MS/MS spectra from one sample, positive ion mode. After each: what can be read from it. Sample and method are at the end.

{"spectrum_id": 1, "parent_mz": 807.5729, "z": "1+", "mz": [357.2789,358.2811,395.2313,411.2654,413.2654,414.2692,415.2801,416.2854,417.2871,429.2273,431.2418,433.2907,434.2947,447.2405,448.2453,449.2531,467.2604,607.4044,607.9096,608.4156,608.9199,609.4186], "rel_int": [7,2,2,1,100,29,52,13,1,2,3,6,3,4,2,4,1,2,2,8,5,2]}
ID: Composition C48H80NaO8+; not identified further. Likely class: Steroids and steroid derivatives. It comes off at 4.3 min.
Fragment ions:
- 449.2531 C25H37O7+
- 415.2801 C24H40NaO4+
- 357.2789 C24H37O2+

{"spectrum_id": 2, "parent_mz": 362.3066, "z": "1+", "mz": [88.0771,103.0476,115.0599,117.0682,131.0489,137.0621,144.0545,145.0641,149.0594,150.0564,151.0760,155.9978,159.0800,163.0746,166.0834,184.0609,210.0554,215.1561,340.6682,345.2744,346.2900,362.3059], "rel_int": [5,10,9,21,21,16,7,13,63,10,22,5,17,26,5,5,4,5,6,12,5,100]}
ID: Composition C23H40NO2+; not identified further. It comes off at 4.4 min.
Fragment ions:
- 362.3059 precursor
- 163.0746 C10H11O2+
- 159.0800 C11H11O+
- 149.0594 C9H9O2+
- 145.0641 C10H9O+
- 131.0489 C9H7O+

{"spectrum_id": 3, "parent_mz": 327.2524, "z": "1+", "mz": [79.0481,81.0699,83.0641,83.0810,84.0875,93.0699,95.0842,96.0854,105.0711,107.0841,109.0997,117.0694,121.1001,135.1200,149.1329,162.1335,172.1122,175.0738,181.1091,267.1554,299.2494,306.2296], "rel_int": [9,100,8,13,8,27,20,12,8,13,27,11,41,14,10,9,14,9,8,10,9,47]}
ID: Composition C19H35O4+; not identified further. It comes off at 4.7 min.
Fragment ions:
- 121.1001 C9H13+
- 117.0694 C9H9+
- 109.0997 C8H13+
- 107.0841 C8H11+
- 95.0842 C7H11+
- 93.0699 C7H9+
- 81.0699 C6H9+
Chance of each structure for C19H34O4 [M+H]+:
- Avocadyne 2-acetate, C#CCCCCCCCCCCCC(O)CC(CO)OC(C)=O (7%)
- Avocadyne Acetate, C#CCCCCCCCCCCCC(O)CC(O)COC(C)=O (5%)
- 1,2-dihydroxyheptadec-16-yn-4-yl acetate, C#CCCCCCCCCCCCC(CC(O)CO)OC(C)=O (3%)
- none of these (85%)

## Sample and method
Organism or sample type: Homo sapiens
Instrument: maXis
Study design: Fecal samples from a twin cohort were analysed by untargeted LC-MS to find non-invasive biomarkers of disease severity in non-alcoholic fatty liver disease. Healthy participants are compared with people with liver cirrhosis.
This injection: clinical group: liver cirrhosis; method: reverse phase C18, ESI positive, maXis II; material: feces; extract: methanol-water (1:1)
Title: twin study
